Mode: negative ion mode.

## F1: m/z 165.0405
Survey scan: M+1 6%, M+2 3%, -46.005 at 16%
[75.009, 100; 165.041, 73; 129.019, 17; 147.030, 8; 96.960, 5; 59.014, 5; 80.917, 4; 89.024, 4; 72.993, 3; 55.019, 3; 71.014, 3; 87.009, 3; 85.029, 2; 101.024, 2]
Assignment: Composition C5H9O6-; not identified further. Class: Organooxygen compounds. Retention time: 49 s. Collision energy 30.
Peak formulas, by exact mass: 59.014 C2H3O2-; 75.009 C2H3O3-; 129.019 C5H5O4-; 147.030 C5H7O5-; 165.041 C5H9O6- precursor

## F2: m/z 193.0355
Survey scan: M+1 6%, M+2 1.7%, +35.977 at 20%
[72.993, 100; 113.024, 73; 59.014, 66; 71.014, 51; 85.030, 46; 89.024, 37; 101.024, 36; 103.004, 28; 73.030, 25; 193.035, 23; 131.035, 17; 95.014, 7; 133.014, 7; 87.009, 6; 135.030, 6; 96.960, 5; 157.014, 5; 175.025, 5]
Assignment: Composition C6H9O7-; not identified further. Retention time: 50 s. Collision energy 30.
Peak formulas, by exact mass: 59.014 C2H3O2-; 71.014 C3H3O2-; 72.993 C2HO3-; 73.030 C3H5O2-; 85.030 C4H5O2-; 87.009 C3H3O3-; 89.024 C3H5O3-; 95.014 C5H3O2-; 101.024 C4H5O3-; 103.004 C3H3O4-; 113.024 C5H5O3-; 131.035 C5H7O4-; 133.014 C4H5O5-; 135.030 C4H7O5-; 157.014 C6H5O5-; 175.025 C6H7O6-; 193.035 C6H9O7- precursor

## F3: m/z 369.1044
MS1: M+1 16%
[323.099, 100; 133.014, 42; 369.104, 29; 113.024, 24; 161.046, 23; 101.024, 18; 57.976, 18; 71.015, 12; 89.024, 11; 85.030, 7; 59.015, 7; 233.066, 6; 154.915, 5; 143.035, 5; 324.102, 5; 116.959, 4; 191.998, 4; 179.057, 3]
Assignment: Composition C13H21O12-; not identified further. Retention time: 51 s. Collision energy 30.
Peak formulas, by exact mass: 59.015 C2H3O2-; 71.015 C3H3O2-; 85.030 C4H5O2-; 89.024 C3H5O3-; 101.024 C4H5O3-; 113.024 C5H5O3-; 133.014 C4H5O5-; 143.035 C6H7O4-; 161.046 C6H9O5-; 233.066 C9H13O7-; 323.099 C12H19O10-; 369.104 C13H21O12- precursor

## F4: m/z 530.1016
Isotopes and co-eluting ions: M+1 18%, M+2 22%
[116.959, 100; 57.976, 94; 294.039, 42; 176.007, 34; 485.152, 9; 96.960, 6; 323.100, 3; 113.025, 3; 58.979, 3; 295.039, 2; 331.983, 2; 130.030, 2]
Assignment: Unassigned. Retention time: 51 s. Collision energy 30.

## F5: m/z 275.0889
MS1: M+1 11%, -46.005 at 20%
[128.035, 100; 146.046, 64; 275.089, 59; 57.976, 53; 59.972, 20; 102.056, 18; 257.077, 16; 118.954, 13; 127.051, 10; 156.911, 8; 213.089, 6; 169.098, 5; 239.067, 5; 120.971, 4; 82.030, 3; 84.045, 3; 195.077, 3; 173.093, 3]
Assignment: Composition C10H15N2O7-; not identified further. Class: Carboxylic acids and derivatives. Retention time: 52 s. Collision energy 30.
Peak formulas, by exact mass: 102.056 C4H8NO2-; 127.051 C5H7N2O2-; 128.035 C5H6NO3-; 146.046 C5H8NO4-; 169.098 C8H13N2O2-; 213.089 C9H13N2O4-; 239.067 C10H11N2O5-; 257.077 C10H13N2O6-; 275.089 C10H15N2O7- precursor

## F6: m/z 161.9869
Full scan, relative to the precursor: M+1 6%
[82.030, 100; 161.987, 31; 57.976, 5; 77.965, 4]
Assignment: C4H4NO4S-; most likely C4H5NO4S as [M-H]-. No structure assigned. Retention time: 61 s. Collision energy 30.
Chance of each structure for C4H5NO4S [M-H]-: Acesulfame, CC1=CC(=O)NS(=O)(=O)O1 (22%); none of these (78%)
Peak formulas, by exact mass: 57.976 CNS-; 82.030 C4H4NO-; 161.987 C4H4NO4S- precursor

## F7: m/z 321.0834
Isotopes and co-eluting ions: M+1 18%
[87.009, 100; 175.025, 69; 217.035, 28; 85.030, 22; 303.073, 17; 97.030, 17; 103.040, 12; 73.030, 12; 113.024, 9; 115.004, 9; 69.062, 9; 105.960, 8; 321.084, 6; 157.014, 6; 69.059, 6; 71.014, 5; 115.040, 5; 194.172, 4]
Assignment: C12H17O10-; most likely C12H18O10 as [M-H]-. No structure assigned. Retention time: 74 s. Collision energy 30.
Chance of each structure for C12H18O10 [M-H]-: Lepidimoic acid, CC1OC(O)C(OC2OC(C(=O)O)=CC(O)C2O)C(O)C1O (18%); CC(O)C(O)C(O)C(C=O)OC1OC(C(=O)O)=CC(O)C1O (6%); CC(O)C1OC(O)C(OC2OC(C(=O)O)=CC(O)C2O)C1O (6%); O=C1OC(C(O)CO)C(O)=C1OC1OC(CO)C(O)CC1O (3%); none of these (67%)
Peak formulas, by exact mass: 71.014 C3H3O2-; 73.030 C3H5O2-; 85.030 C4H5O2-; 87.009 C3H3O3-; 97.030 C5H5O2-; 103.040 C4H7O3-; 113.024 C5H5O3-; 115.004 C4H3O4-; 115.040 C5H7O3-; 157.014 C6H5O5-; 175.025 C6H7O6-; 217.035 C8H9O7-; 321.084 C12H17O10- precursor

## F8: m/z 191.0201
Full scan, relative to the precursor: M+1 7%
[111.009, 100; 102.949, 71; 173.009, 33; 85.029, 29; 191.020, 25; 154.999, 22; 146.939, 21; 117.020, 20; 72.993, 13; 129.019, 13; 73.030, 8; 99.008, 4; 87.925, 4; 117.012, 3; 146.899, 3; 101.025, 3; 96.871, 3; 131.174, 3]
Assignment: C6H7O7-; most likely C6H8O7 as [M-H]-. No structure assigned. Class: Carboxylic acids and derivatives. Retention time: 75 s. Collision energy 30.
Chance of each structure for C6H8O7 [M-H]-: Citric acid, O=C(O)CC(O)(CC(=O)O)C(=O)O (28%); Isocitric acid, O=C(O)CC(C(=O)O)C(O)C(=O)O (14%); 2-(dioxiran-3-ylmethyl)-2-hydroxybutanedioic acid, O=C(O)CC(O)(CC1OO1)C(=O)O (3%); none of these (55%)
Peak formulas, by exact mass: 72.993 C2HO3-; 73.030 C3H5O2-; 85.029 C4H5O2-; 99.008 C4H3O3-; 111.009 C5H3O3-; 117.020 C4H5O4-; 129.019 C5H5O4-; 173.009 C6H5O6-; 191.020 C6H7O7- precursor

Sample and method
Acquired on: Thermo Scientific Q Exactive Plus
